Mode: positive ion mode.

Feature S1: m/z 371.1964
371.1961;8 precursor,342.1871;8,341.1788;20,340.1790;100 C20H24N2O3+•,326.1560;14,325.1542;81 C19H21N2O3+,313.1555;9 C18H21N2O3+,311.1774;7,311.1380;28 C18H19N2O3+,297.1600;7 C18H21N2O2+,267.1269;9,178.1217;17 C11H16NO+,177.0784;12 C10H11NO2+•,176.0705;22 C10H10NO2+
Ion C21H27N2O4+, likely [M+H]+ of C21H26N2O4; structure open. Class: Gelsemium alkaloids. Estimated probability 0.98. Eluted at 3.9 min.
Chance of each structure for C21H26N2O4 [M+H]+: Humantenirine, CC=C1CNC2CC3(C(=O)N(OC)c4cc(OC)ccc43)C3CC1C2CO3, p=0.17; CC=C1CN(C)C2CC3(C(=O)N(OC)c4cc(O)ccc43)C3CC1C2CO3, p=0.03; none of these, p=0.80

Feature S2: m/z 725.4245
722.3912;7,373.1792;11 C25H25O3+,364.2186;16,363.2169;100 C21H31O5+,363.1797;8 C20H27O6+,346.2111;12,345.2041;74 C21H29O4+,328.1985;10,327.1912;24,286.1973;8,267.1758;13,233.1554;15,223.1462;6,215.1446;12
The ion is C42H61O10+. Estimated probability 0.96. Eluted at 3.5 min.

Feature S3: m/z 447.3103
429.2999;34 C27H41O4+,412.2905;22,411.2892;43 C27H39O3+,355.2256;16,332.2309;20,331.2277;100 C21H31O3+,313.2159;35 C21H29O2+,303.1956;72 C19H27O3+,302.1873;58 C19H26O3+•,301.1791;78 C19H25O3+,295.2053;18,285.1847;45 C19H25O2+,249.1503;23,231.1372;16 C15H19O2+
The ion is C27H43O5+. Class: Steroids and steroid derivatives. Estimated probability 0.99. Eluted at 3.7 min.
Chance of each structure: C=C(C)CCC(O)C(C)C1CCC2(O)C3=CC(=O)C4CC(O)C(O)CC4(C)C3CCC12C as [M+H]+, p=0.12; Ecdysone, CC(C(O)CCC(C)(C)O)C1CCC2(O)C3=CC(=O)C4CC(O)C(O)CC4(C)C3CCC12C as [M+H-H2O]+, p=0.03; none of these, p=0.85

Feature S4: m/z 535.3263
490.3275;16 C29H46O6+•,489.3185;100 C29H45O6+,471.3086;18 C29H43O5+,453.2986;24 C29H41O4+,436.2819;16 C25H40O6+•,417.2824;20 C22H41O7+,271.1667;15,253.1633;15 C11H25O6+,249.1495;21,231.1371;18 C15H19O2+,205.1571;16,203.1430;50 C14H19O+,185.1310;17,173.1356;25
The ion is C30H47O8+. Estimated probability 0.96. Eluted at 3.5 min.

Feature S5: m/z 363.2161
345.2061;34 C21H29O4+,327.1934;41,309.1849;42 C21H25O2+,287.1626;24 C18H23O3+,285.1834;25 C19H25O2+,267.1740;51 C19H23O+,249.1626;19 C19H21+,233.1524;27 C15H21O2+,227.1434;24 C16H19O+,215.1422;100 C15H19O+,205.1241;18,197.1329;23 C15H17+,187.1114;56 C13H15O+,173.0959;19 C12H13O+
The ion is C21H31O5+. Estimated probability 0.98. Eluted at 3.5 min.

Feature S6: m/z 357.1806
357.1815;6 precursor,327.1647;29,326.1628;100 C19H22N2O3+•,309.1620;10,298.1683;8,297.1574;6,297.1223;6 C17H17N2O3+,296.1474;23,295.1439;72 C18H19N2O2+,278.1184;7 C18H16NO2+,269.1279;11 C16H17N2O2+,255.1129;20 C15H15N2O2+,254.1179;20 C16H16NO2+,253.1079;21
Ion C20H25N2O4+, likely [M+H]+ of C20H24N2O4; structure open. Estimated probability 0.98. Eluted at 3.3 min.
Chance of each structure for C20H24N2O4 [M+H]+: CC=C1CNC2CC3(C(=O)N(OC)c4cc(O)ccc43)C3CC1C2CO3, p=0.08; CCC1=NC2CC3(C(=O)N(OC)c4cc(OC)ccc43)C3CC1C2CO3, p=0.08; none of these, p=0.84

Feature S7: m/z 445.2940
445.2948;35 precursor,427.2837;59 C27H39O4+,409.2730;44 C27H37O3+,371.2235;39,331.2277;32 C21H31O3+,329.2111;25 C21H29O3+,313.2150;26 C21H29O2+,311.1994;29 C21H27O2+,302.1829;44,301.1795;100 C19H25O3+,284.1756;29 C19H24O2+•,283.1719;46,265.1584;19,255.1775;31
The ion is C27H41O5+. Class: Steroids and steroid derivatives. Estimated probability 1.00. Eluted at 3.3 min.
Chance of each structure: Ecdysterone, CC(C)(O)CCC(O)C(C)(O)C1CCC2(O)C3=CC(=O)C4CC(O)C(O)CC4(C)C3CCC12C as [M+H-2H2O]+, p=0.09; CC(C)(O)CCC(O)C(C)(O)C1CCC2C3=CC(=O)C4CC(O)C(O)CC4(C)C3=CCC21C as [M+H-H2O]+, p=0.04; none of these, p=0.87

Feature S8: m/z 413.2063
413.2068;11 precursor,382.1884;15 C22H26N2O4+•,325.1801;4,324.1782;19,323.1748;100 C20H23N2O2+,322.1654;3,321.1605;8 C20H21N2O2+,305.1623;4,295.1453;6,292.1615;4,277.1311;8,260.1078;5,248.1015;3,212.0710;9 C13H10NO2+
Ion C23H29N2O5+, likely [M+H]+ of C23H28N2O5; structure open. Estimated probability 0.94. Eluted at 3.4 min.
Chance of each structure for C23H28N2O5 [M+H]+: 19-(R)-Acetyldihydrogelsevirine, CON1C(=O)C2(c3ccccc31)C1CC3C(CO1)C1C2C3(C(C)OC(C)=O)CN1C, p=0.29; none of these, p=0.71

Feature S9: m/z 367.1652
367.1667;19 precursor,337.1542;21 C20H21N2O3+,336.1453;53 C20H20N2O3+•,308.1511;20 C19H20N2O2+•,306.1346;21 C19H18N2O2+•,305.1297;31,277.1335;27 C18H17N2O+,277.0983;33,260.1070;19 C18H14NO+,254.1001;25,253.0965;100 C15H13N2O2+,248.1068;40 C17H14NO+,220.0783;19,188.0708;21 C11H10NO2+
Ion C21H23N2O4+, likely [M+H]+ of C21H22N2O4; structure open. Estimated probability 0.93. Eluted at 4.1 min.

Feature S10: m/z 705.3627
566.6464;4,457.1216;6,362.1749;3,356.1777;3,354.1917;18 C18H28NO6+,353.1849;100 C21H25N2O3+,349.0528;3,323.1693;7,322.1656;44 C17H24NO5+,319.2013;3,304.1641;3,267.1038;4,253.0086;4,249.1187;3
The ion is C42H49N4O6+. Estimated probability 0.96. Eluted at 3.1 min.

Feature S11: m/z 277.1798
260.2348;8,235.0555;9,232.1775;15,231.1739;100 C16H23O+,221.1311;8,218.0850;8,215.1834;8,214.1658;14,213.1609;35,189.1669;22,175.1165;12,174.1353;8,173.1327;27 C13H17+,171.1133;7
The ion is C17H25O3+. Estimated probability 0.96. Eluted at 4.8 min.

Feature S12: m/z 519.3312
519.3301;44 precursor,501.3173;13,483.3111;18 C30H43O5+,474.3297;34,473.3258;100 C29H45O5+,455.3123;22,437.3059;33 C29H41O3+,419.2936;15 C29H39O2+,407.2915;18,267.1601;13 C15H23O4+,249.1463;15,233.1539;24 C15H21O2+,231.1368;18 C15H19O2+,187.1483;21 C14H19+
Ion C30H47O7+, likely [M+H]+ of C30H46O7; structure open. Estimated probability 0.97. Eluted at 4.3 min.

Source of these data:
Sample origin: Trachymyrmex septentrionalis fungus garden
Instrument: maXis
Study design: Fungus garden samples from the ant Trachymyrmex septentrionalis were collected at several sites and extracted for untargeted LC-MS/MS. The data serve as a test set for the Network Annotation Propagation tool, with no experimental comparison.
Run details: material: fungus garden; extract: dichloromethane/methanol; method: C18 reversed phase, ESI, maXis Q-TOF
Data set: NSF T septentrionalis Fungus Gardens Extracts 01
